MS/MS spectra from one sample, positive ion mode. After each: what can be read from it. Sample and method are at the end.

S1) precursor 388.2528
{"masses": [87.044,89.060,133.086,177.112], "heights": [3.78,100.00,61.23,10.56], "assignment": ["","C4H9O2+","C6H13O3+","C8H17O4+"]}
Assignment: [M+NH4]+ of C16H34O9: Octaethylene glycol, OCCOCCOCCOCCOCCOCCOCCOCCO. Class: Organooxygen compounds. Estimated probability 0.91. tR 3.0 min.
Chance of each structure for C16H34O9 [M+NH4]+: Octaethylene glycol, OCCOCCOCCOCCOCCOCCOCCOCCO, p=0.91; none of these, p=0.09

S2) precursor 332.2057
{"masses": [85.065,123.044,146.045,148.097,149.060,166.122,184.133,202.144,217.038,223.075,250.144,250.179,268.190,269.080,278.175,286.200,296.185,297.111,314.196,332.206], "heights": [4.86,5.63,3.40,2.05,1.35,2.67,7.71,2.35,1.98,8.15,2.53,1.26,58.98,10.08,2.60,2.52,3.82,1.49,7.87,100.00], "assignment": ["C5H9O+","C7H7O2+","C5H8NO4+ loss of C11H22O2","","","C10H16NO+ loss of C6H14O5","C10H18NO2+ loss of C6H12O4","","","","C14H20NO3+ loss of C2H10O3","","C15H26NO3+ loss of CH2O2 + H2O","","C16H24NO3+ loss of 3 H2O","","C16H26NO4+ loss of 2 H2O","","C16H28NO5+ loss of H2O","C16H30NO6+ (precursor)"]}
Assignment: Composition C16H30NO6+; not identified further. Estimated probability 0.97. tR 3.0 min.

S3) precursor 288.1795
{"masses": [81.070,84.081,86.060,87.044,98.060,121.101,126.055,130.086,131.085,139.111,142.086,149.096,154.086,166.122,167.106,184.133,200.091,202.143,206.154,224.165,234.149,242.138,242.173,252.159,288.180], "heights": [2.41,4.30,17.14,16.43,56.10,10.63,45.39,2.82,2.66,3.07,2.66,27.27,7.01,7.04,3.20,18.57,4.01,3.96,13.99,17.72,12.76,2.76,2.26,100.00,63.33], "assignment": ["","C5H10N+","C4H8NO+","C4H7O2+","C5H8NO+ loss of C9H18O4","C9H13+ loss of C5H13NO5","C6H8NO2+ loss of C8H18O3","","","","","C10H13O+ loss of C4H13NO4","C8H12NO2+ loss of C6H14O3","C10H16NO+ loss of C4H10O4","","C10H18NO2+ loss of C4H8O3","C9H14NO4+ loss of C5H12O","","C13H20NO+ loss of CH6O4","C13H22NO2+ loss of CH2O2 + H2O","C14H20NO2+ loss of 3 H2O","","","C14H22NO3+ loss of 2 H2O","C14H26NO5+ (precursor)"]}
Assignment: Ion C14H26NO5+, likely [M+H]+ of C14H25NO5; structure open. Estimated probability 0.88. tR 3.0 min.

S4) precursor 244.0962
{"masses": [70.065,79.054,84.081,96.044,103.054,107.049,130.086,131.049,149.060,152.070,184.134,198.113,226.108,226.180,244.097], "heights": [8.06,1.86,2.98,79.15,27.44,21.96,3.15,75.83,12.59,1.97,5.53,2.09,2.56,2.67,100.00], "assignment": ["C4H8N+ loss of C10H6O3","","","C5H6NO+ loss of C9H8O2","C8H7+ loss of C6H7NO3","C7H7O+ loss of C7H7NO2","","C9H7O+ loss of C5H7NO2","C9H9O2+ loss of C5H5NO","","","","","","C14H14NO3+ (precursor)"]}
Assignment: Composition C14H14NO3+; not identified further. Class: Phenylpropanoic acids. Estimated probability 0.94. tR 3.1 min.
Chance of each structure for C14H14NO3 [M]+: 2-(3-hydroxypyridin-1-ium-1-yl)-3-phenylpropanoate, O=C(O)C(Cc1ccccc1)[n+]1cccc(O)c1, p=0.30; none of these, p=0.70

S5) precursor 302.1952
{"masses": [55.055,83.049,84.081,100.076,101.060,112.076,118.086,121.101,140.071,149.096,159.091,166.123,184.133,202.144,220.169,238.180,248.164,266.175,284.186,302.196], "heights": [3.29,2.19,2.52,7.89,14.44,45.65,1.57,2.08,71.48,5.02,1.78,5.74,23.24,7.28,3.58,9.66,4.59,56.93,3.38,100.00], "assignment": ["C4H7+","","","C5H10NO+","C5H9O2+","C6H10NO+ loss of C9H18O4","","","C7H10NO2+ loss of C8H18O3","C10H13O+ loss of C5H15NO4","","C10H16NO+ loss of C5H12O4","C10H18NO2+ loss of C5H10O3","C10H20NO3+ loss of C5H8O2","C14H22NO+ loss of CH6O4","C14H24NO2+ loss of CH2O2 + H2O","C15H22NO2+ loss of 3 H2O","C15H24NO3+ loss of 2 H2O","C15H26NO4+ loss of H2O","C15H28NO5+ (precursor)"]}
Assignment: Ion C15H28NO5+, likely [M+H]+ of C15H27NO5; structure open. Estimated probability 0.92. tR 3.1 min.

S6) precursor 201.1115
{"masses": [57.034,81.070,86.096,91.054,93.070,95.085,101.023,109.065,109.101,115.086,119.086,127.075,128.951,135.945,137.096,146.961,147.080,149.012,153.091,155.106,155.975,156.982,158.962,160.035,161.030,165.091,177.956,183.102,201.112], "heights": [18.82,7.09,4.19,2.44,3.05,6.29,4.80,24.06,3.85,3.88,25.73,100.00,7.59,2.89,35.82,4.18,3.57,2.82,15.21,2.92,2.78,2.32,3.04,3.73,7.56,20.18,2.58,76.90,26.05], "assignment": ["C3H5O+ loss of C7H12O3","C6H9+ loss of C4H8O4","","","","C7H11+ loss of C3H6O4","C4H5O3+ loss of C6H12O","C7H9O+ loss of C3H8O3","","","C9H11+ loss of CH6O4","C7H11O2+ loss of C3H6O2","","","C9H13O+ loss of CH2O2 + H2O","","","","C9H13O2+ loss of CH4O2","","","","","","","C10H13O2+ loss of 2 H2O","","C10H15O3+ loss of H2O","C10H17O4+ (precursor)"]}
Assignment: Composition C10H17O4+; not identified further. Estimated probability 1.00. tR 3.2 min.

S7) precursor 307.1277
{"masses": [72.081,81.070,84.081,86.096,90.035,93.070,99.050,109.065,120.081,121.101,122.096,138.127,168.064,178.087,179.894,182.118,182.956,230.080,244.096,247.107,247.180,260.092,260.133,265.118,271.107,272.091,289.119,307.128], "heights": [0.96,1.27,2.19,1.96,0.96,1.12,0.85,1.09,1.29,4.60,6.45,1.78,1.44,2.16,1.02,28.52,0.97,1.40,1.19,14.86,5.46,1.11,1.18,17.91,1.47,1.60,14.75,100.00], "assignment": ["","C6H9+","C5H10N+","C5H12N+","","","","","C8H10N+ loss of C7H9NO5","C9H13+ loss of C6H6N2O5","C8H12N+ loss of C7H7NO5","C9H16N+ loss of C6H3NO5","","C10H12NO2+ loss of C5H7NO3","","C10H16NO2+ loss of C5H3NO3","","C13H12NO3+ loss of C2H7NO2","C14H14NO3+ loss of CH5NO2","C13H15N2O3+ loss of C2H4O2","","","","C13H17N2O4+ loss of C2H2O","","C15H14NO4+ loss of H2O + NH3","C15H17N2O4+ loss of H2O","C15H19N2O5+ (precursor)"]}
Assignment: Composition C15H19N2O5+; not identified further. Estimated probability 0.98. tR 3.2 min.

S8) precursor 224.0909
{"masses": [58.065,60.081,93.070,113.964,121.065,122.060,131.974,141.921,141.959,149.012,155.975,156.983,159.932,159.969,164.071,165.055,177.956,182.081,200.972,201.072,206.081,224.094], "heights": [4.84,3.13,5.71,11.39,5.87,39.62,3.69,9.08,12.59,2.63,6.59,3.04,5.12,12.45,77.00,17.90,5.05,100.00,6.05,3.31,4.40,4.77], "assignment": ["C3H8N+ loss of C8H6O4","","C7H9+ loss of C4H5NO4","","C8H9O+ loss of C3H5NO3","C7H8NO+ loss of C4H6O3","","","","","","","","","C9H10NO2+ loss of C2H4O2","C9H9O3+ loss of C2H5NO","","C9H12NO3+ loss of C2H2O","","","C11H12NO3+ loss of H2O",""]}
Assignment: Ion C11H14NO4+, likely [M+H]+ of C11H13NO4; structure open. Estimated probability 0.92. tR 3.2 min.

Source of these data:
Sample origin: Gorilla gorilla
Mass spectrometer: Q Exactive
Study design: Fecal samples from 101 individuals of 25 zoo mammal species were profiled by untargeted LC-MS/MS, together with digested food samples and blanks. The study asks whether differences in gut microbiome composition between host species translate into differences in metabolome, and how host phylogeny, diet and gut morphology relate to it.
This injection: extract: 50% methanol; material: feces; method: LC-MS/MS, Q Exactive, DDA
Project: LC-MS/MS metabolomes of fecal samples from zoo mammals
Keywords: Feces
